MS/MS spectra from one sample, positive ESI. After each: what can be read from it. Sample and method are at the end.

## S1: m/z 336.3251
strong (>30%): 301.2884 [C22H37+ loss of H2O + NH3] 319.2990 [C22H39O+ loss of NH3] 336.3254 [C22H42NO+ (precursor)]
medium (5-30%): 95.0854 [C7H11+] 97.1011 [C7H13+] 109.1010 [C8H13+] 111.1167 [C8H15+] 114.0911 [C6H12NO+] 121.1010 [C9H13+] 123.1166 [C9H15+] 128.1068 [C7H14NO+] 135.1166 [C10H15+] 137.1322 [C10H17+ loss of C12H25NO] 142.1223 [C8H16NO+ loss of C14H26] 147.1166 [C11H15+ loss of C11H27NO] 149.1323 [C11H17+ loss of C11H25NO] 151.1479 [C11H19+ loss of C11H23NO] 156.1381 [C9H18NO+ loss of C13H24] 161.1322 [C12H17+ loss of C10H25NO] 163.1478 [C12H19+ loss of C10H23NO] 170.1536 [C10H20NO+ loss of C12H22] 175.1478 [C13H19+ loss of C9H23NO]
Identity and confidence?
Composition C22H42NO+; not identified further. Estimated probability 0.99. Elutes at 1862 s.

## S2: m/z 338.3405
strong (>30%): 95.0858 [C7H11+] 97.1014 [C7H13+] 109.1015 [C8H13+] 111.1171 [C8H15+] 114.0916 [C6H12NO+] 121.1015 [C9H13+] 128.1072 [C7H14NO+] 135.1171 [C10H15+] 149.1328 [C11H17+ loss of C11H27NO] 163.1483 [C12H19+ loss of C10H25NO] 303.3051 [C22H39+ loss of H2O + NH3] 321.3158 [C22H41O+ loss of NH3] 338.3421 [C22H44NO+ (precursor)]
medium (5-30%): 100.0760 [C5H10NO+] 107.0859 [C8H11+] 111.0807 [C7H11O+] 123.1170 [C9H15+] 125.0963 [C8H13O+] 139.1120 [C9H15O+ loss of C13H29N] 142.1228 [C8H16NO+ loss of C14H28] 156.1385 [C9H18NO+ loss of C13H26] 177.1640 [C13H21+ loss of C9H23NO]
What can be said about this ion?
[M+H]+ of FA 22:1 amide, C22H43NO. Estimated probability 0.98. Elutes at 2186 s.

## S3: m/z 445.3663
strong (>30%): 139.0751 [C8H11O2+] 445.3695 [C29H49O3+ (precursor)]
medium (5-30%): 95.0854 [C7H11+] 97.1011 [C7H13+] 109.1009 [C8H13+] 111.1167 [C8H15+] 123.1167 [C9H15+] 125.1322 [C9H17+] 135.1168 [C10H15+] 149.1321 [C11H17+] 163.1478 [C12H19+] 165.0541 [C9H9O3+] 165.0906 [C10H13O2+] 193.0854 [C11H13O3+] 203.1055 [C13H15O2+] 206.0726 221.1165 [C13H17O3+] 289.2881 [C21H37+ loss of C8H12O3] 307.2991 [C21H39O+ loss of C8H10O2] 362.2606 427.3555 [C29H47O2+ loss of H2O] 428.3080
What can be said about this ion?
Composition C29H49O3+; not identified further. Estimated probability 0.91. Elutes at 2430 s.

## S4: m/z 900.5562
strong (>30%): 813.5411 [C47H75NO10+•]
medium (5-30%): 798.5331 814.7233 883.4036
weak (<5%): 715.6560 864.5376 [C47H79NO11P+ loss of 2 H2O] 885.1792
Annotation?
Composition C47H83NO13P+; not identified further. Likely class: Glycerophospholipids. This ion alone may not settle the call. Estimated probability 0.96. Elutes at 2534 s.

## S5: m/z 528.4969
strong (>30%): 262.2525 [C18H32N+]
medium (5-30%): 97.1013 [C7H13+] 173.0452 264.2693 [C18H34N+] 332.1578 375.3677
Best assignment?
Composition C32H66NO4+; not identified further. Estimated probability 0.98. Elutes at 2603 s.

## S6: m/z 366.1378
strong (>30%): 126.0548 [C6H8NO2+] 138.0549 [C7H8NO2+] 144.0654 [C6H10NO3+] 186.0758 [C8H12NO4+ loss of C6H12O6] 204.0864 [C8H14NO5+ loss of C6H10O5]
medium (5-30%): 127.0389 [C6H7O3+] 168.0653 [C8H10NO3+ loss of C6H14O7] 331.3356 349.3461 366.1391 [C14H24NO10+ (precursor)]
weak (<5%): 91.0390 [C3H7O3+] 95.0856 96.0444 [C5H6NO+] 97.0283 [C5H5O2+] 97.1011 98.0601 [C5H8NO+] 108.0442 109.1012 111.1168 114.0911 128.1067 135.1171
Best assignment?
[M+H-H2O]+ of Glycan Lacto-N-biose (C14H25NO11); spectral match. CC(=O)NC1C(O)OC(CO)C(O)C1OC1OC(CO)C(O)C(O)C1O No standard was run, so an isomer is possible. Compound class: Organic oxygen compounds / Organooxygen compounds. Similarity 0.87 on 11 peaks. Elutes at 2722 s.

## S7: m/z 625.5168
strong (>30%): 91.0541 [C7H7+] 95.0854 [C7H11+] 119.0853 [C9H11+] 121.1010 [C9H13+] 339.2887 [C21H39O3+] 625.5175 [C41H69O4+ (precursor)]
medium (5-30%): 93.0698 [C7H9+] 97.1010 [C7H13+] 105.0697 [C8H9+] 107.0854 [C8H11+] 109.1010 [C8H13+] 111.1166 [C8H15+] 117.0697 [C9H9+] 123.1165 [C9H15+] 131.0853 [C10H11+] 133.1007 [C10H13+] 135.1165 [C10H15+] 147.1168 [C11H15+] 149.1321 [C11H17+] 203.1790 [C15H23+] 247.2420 [C18H31+] 265.2520 [C18H33O+]
Which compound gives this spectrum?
Composition C41H69O4+; not identified further. Likely class: Glycerolipids. Estimated probability 0.98. Elutes at 2727 s.

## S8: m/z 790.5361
strong (>30%): 649.5178 [C43H69O4+ loss of C2H8NO4P]
medium (5-30%): 91.0541 [C7H7+] 93.0697 [C7H9+] 95.0854 [C7H11+] 97.1010 [C7H13+] 105.0696 [C8H9+] 107.0853 [C8H11+] 109.1009 [C8H13+] 117.0696 [C9H9+] 119.0853 [C9H11+] 121.1010 [C9H13+] 131.0852 [C10H11+] 133.1011 [C10H13+] 135.1166 [C10H15+] 145.1008 [C11H13+] 265.2516 [C18H33O+] 339.2884 [C21H39O3+] 354.2783 [C24H36NO+]
weak (<5%): 123.1164 [C9H15+] 149.1320 [C11H17+] 184.0727 201.1635 [C15H21+]
Annotation?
phosphatidylethanolamine; PE 40:7; C45H76NO8P; [M+H]+. Only the total of carbons and double bonds is known. Elutes at 3138 s.

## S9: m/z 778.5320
strong (>30%): 95.0854 [C7H11+] 637.5170 [C42H69O4+ loss of C2H8NO4P]
medium (5-30%): 91.0541 [C7H7+] 93.0698 [C7H9+] 97.1012 [C7H13+] 105.0696 [C8H9+] 107.0852 [C8H11+] 109.1009 [C8H13+] 117.0697 [C9H9+] 119.0853 [C9H11+] 121.1006 [C9H13+] 123.1169 [C9H15+] 129.0695 [C10H9+] 131.0851 [C10H11+] 133.1007 [C10H13+] 145.1007 [C11H13+] 159.1168 [C12H15+] 171.1160 [C13H15+] 184.0735 [C5H15NO4P+] 253.2518 [C17H33O+] 327.2882 [C20H39O3+] 354.2784 [C24H36NO+]
What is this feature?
Composition C44H77NO8P+; not identified further. Likely class: Glycerophospholipids. Estimated probability 0.97. Elutes at 3244 s.

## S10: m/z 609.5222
strong (>30%): 91.0541 [C7H7+] 93.0698 [C7H9+] 95.0854 [C7H11+] 105.0698 [C8H9+] 107.0855 [C8H11+] 109.1010 [C8H13+] 119.0853 [C9H11+] 121.1009 [C9H13+] 133.1010 [C10H13+] 135.1165 [C10H15+] 279.2671 [C19H35O+] 609.5221 [C41H69O3+ (precursor)]
medium (5-30%): 97.0645 [C6H9O+] 97.1009 [C7H13+] 123.1169 [C9H15+] 131.0849 [C10H11+] 145.1010 [C11H13+] 147.1165 [C11H15+] 157.1008 [C12H13+] 161.1326 [C12H17+] 203.1795 [C15H23+] 285.2201 [C20H29O+]
Best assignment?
Tentative composition C41H69O3+. This ion alone may not settle the call. Estimated probability 0.57. Elutes at 3308 s.

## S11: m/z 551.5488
strong (>30%): 142.1588 [C9H20N+] 184.1693 [C11H22NO+] 313.3211 [C19H41N2O+] 422.3988 [C27H52NO2+ loss of C8H19N]
medium (5-30%): 95.0855 [C7H11+] 172.1693 [C10H22NO+]
weak (<5%): 97.1011 109.1011 [C8H13+] 113.1324 123.1166 154.1588 239.2366 368.3885
Identity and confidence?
C35H71N2O2+; most likely C35H70N2O2 as [M+H]+. No structure assigned. Likely class: Fatty Acyls. Estimated probability 0.99. Elutes at 3393 s.

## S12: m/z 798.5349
strong (>30%): 120.9660 164.0081 [C2H8NNaO4P+] 184.0731 487.2212 [C25H37NaO6P+] 657.5215 755.4973 [C43H73NaO7P+ loss of C2H5N]
medium (5-30%): 93.0698 [C7H9+] 95.0856 [C7H11+] 97.0648 [C6H9O+] 107.0855 [C8H11+] 121.1010 [C9H13+] 135.1167 [C10H15+] 145.9976 [C2H6NNaO3P+] 176.9922 [C3H7NaO5P+] 185.0768 307.2992 [C21H39O+] 414.2737 [C20H42NNaO4P+] 427.2574 [C21H41NaO5P+] 445.2684 [C21H43NaO6P+] 635.5396 675.5308 798.5388 [C45H78NNaO7P+ (precursor)]
What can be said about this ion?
Composition C45H78NNaO7P+; not identified further. Likely class: Glycerophospholipids. Estimated probability 0.92. Elutes at 3438 s.

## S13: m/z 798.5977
strong (>30%): 184.0729 [C5H15NO4P+]
medium (5-30%): 91.0544 [C7H7+] 93.0696 [C7H9+] 95.0853 [C7H11+] 97.1013 [C7H13+] 105.0694 [C8H9+] 107.0855 [C8H11+] 109.1010 [C8H13+] 120.9657 121.1008 [C9H13+] 123.1167 [C9H15+] 124.9997 [C2H6O4P+] 135.1166 [C10H15+] 341.3040 [C21H41O3+] 360.3278 657.5823 [C43H77O4+ loss of C2H8NO4P]
weak (<5%): 119.0858 133.1015 137.1318 149.1328 164.0074 185.0770
Identity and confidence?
Composition C45H85NO8P+; not identified further. Likely class: Glycerophospholipids. Estimated probability 0.99. Elutes at 3600 s.

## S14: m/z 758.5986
strong (>30%): 184.0729 [C5H15NO4P+] 366.3075 367.3187 [C23H43O3+] 368.3233 369.3261 617.5851 [C41H77O3+ loss of C2H8NO4P]
medium (5-30%): 95.0854 [C7H11+] 97.1010 [C7H13+] 109.1010 [C8H13+] 111.1166 [C8H15+] 294.3151 [C20H40N+] 307.2988 [C21H39O+] 336.3253 [C22H42NO+] 339.2881 [C21H39O3+] 340.2914 365.3038 [C23H41O3+] 390.2754 [C20H41NO4P+] 391.2790 392.2834 393.3008 [C24H41O4+] 394.3371 395.3419
What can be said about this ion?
Precursor ion composition C43H85NO7P+; no structure assigned. Elutes at 3625 s.

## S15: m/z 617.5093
strong (>30%): 313.2728 [C19H37O3+] 339.2886 [C21H39O3+] 617.5079 [C37H70NaO5+ (precursor)]
medium (5-30%): 95.0852 [C7H11+] 109.1010 [C8H13+] 184.0326 361.2709 [C21H38NaO3+]
weak (<5%): 97.1008 [C7H13+] 106.8829 106.8876 120.8889 121.1012 [C9H13+] 123.1102 123.1164 [C9H15+] 149.1330 [C11H17+] 199.9491 250.2500 267.2868 279.7240 335.2527 500.2702
What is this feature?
Tentative composition C37H70NaO5+. Elutes at 3667 s.

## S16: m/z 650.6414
strong (>30%): 266.2839 [C18H36N+] 284.2945 [C18H38NO+] 632.6326 [C42H82NO2+ loss of H2O]
medium (5-30%): 95.0855 [C7H11+] 97.1011 [C7H13+] 109.1011 [C8H13+] 123.1165 [C9H15+] 254.2837 [C17H36N+] 302.3047 [C18H40NO2+] 614.6223 [C42H80NO+ loss of 2 H2O]
weak (<5%): 111.1167 [C8H15+] 121.1013 135.1167 137.1321 240.2685 349.3461 366.3727 650.6397 [C42H84NO3+ (precursor)]
What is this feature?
Composition C42H84NO3+; not identified further. Likely class: Sphingolipids. Estimated probability 1.00. Elutes at 3710 s.

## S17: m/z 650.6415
strong (>30%): 266.2839 [C18H36N+] 284.2944 [C18H38NO+] 632.6326 [C42H82NO2+ loss of H2O]
medium (5-30%): 91.0541 [C7H7+] 93.0698 [C7H9+] 95.0854 [C7H11+] 97.1010 [C7H13+] 107.0854 [C8H11+] 109.1010 [C8H13+] 111.1167 [C8H15+] 119.0852 [C9H11+] 121.1011 [C9H13+] 123.1166 [C9H15+] 135.1168 [C10H15+] 254.2839 [C17H36N+] 264.2682 [C18H34N+] 265.2696 282.2786 [C18H36NO+] 300.2892 [C18H38NO2+] 302.3041 [C18H40NO2+] 614.6233 [C42H80NO+ loss of 2 H2O]
weak (<5%): 105.0699 [C8H9+]
What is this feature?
Composition C42H84NO3+; not identified further. Likely class: Sphingolipids. Estimated probability 1.00. Elutes at 3872 s.

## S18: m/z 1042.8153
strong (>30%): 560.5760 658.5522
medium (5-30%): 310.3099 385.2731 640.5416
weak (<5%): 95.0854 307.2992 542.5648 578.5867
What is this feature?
Not annotated. Elutes at 3996 s.

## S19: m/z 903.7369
strong (>30%): 903.7397 [C57H100NaO6+ (precursor)]
medium (5-30%): 577.5188 [C37H69O4+] 599.5012 621.4841 625.5183 647.5005 [C41H68NaO4+]
weak (<5%): 95.0855 [C7H11+] 97.1012 [C7H13+] 109.1011 [C8H13+] 121.1012 [C9H13+] 123.1168 [C9H15+] 135.1165 203.1792 [C15H23+] 239.2370 [C16H31O+] 265.2525 [C18H33O+] 313.2733 [C19H37O3+] 327.2292 [C20H32NaO2+] 339.2890 [C21H39O3+] 600.5053 619.4691 622.4890 648.5043
Best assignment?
C57H100NaO6+; most likely C57H100O6 as [M+Na]+. No structure assigned. Likely class: Glycerolipids. Estimated probability 0.96. Elutes at 4240 s.

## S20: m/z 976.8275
strong (>30%): 631.6279 655.7075 [C47H91+] 959.8517
medium (5-30%): 341.2913 627.6699 629.6382 649.6262 [C46H81O+] 657.6791 673.7241 [C47H93O+] 675.6682 [C48H85N+•] 677.6713 942.0317 958.8456
weak (<5%): 287.2393 311.2944 [C20H39O2+] 451.4963 507.5687 521.6849 535.6614 601.4996 651.8077 656.5987
What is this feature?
Composition C63H110NO6+; not identified further. Likely class: Glycerolipids. Estimated probability 0.90. Elutes at 4276 s.

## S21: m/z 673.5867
strong (>30%): 305.2446 [C18H34NaO2+] 673.5846 [C45H78NaO2+ (precursor)]
medium (5-30%): 95.0855 [C7H11+] 97.1010 [C7H13+] 109.1007 [C8H13+] 135.1169 [C10H15+] 147.1167 [C11H15+] 149.1324 [C11H17+] 161.1322 [C12H17+] 175.1485 [C13H19+] 369.3510 [C27H45+]
weak (<5%): 98.0680 121.1010 123.1170 133.1013 163.1480 201.1608 215.1798 233.2200 291.2324 445.7874 669.5894
What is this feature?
C45H78NaO2+; most likely C45H78O2 as [M+Na]+. No structure assigned. Likely class: Steroids and steroid derivatives. Estimated probability 0.94. Elutes at 4422 s.

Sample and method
Species: Mus musculus
Instrument: LTQ Orbitrap Velos
Time: 2 days
Material: brain cortex
Method: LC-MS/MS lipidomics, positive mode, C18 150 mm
Treatment: wild-type West Nile virus
Extract: MPLEx chloroform/methanol, lipid phase
Strain: C57BL/6J
Data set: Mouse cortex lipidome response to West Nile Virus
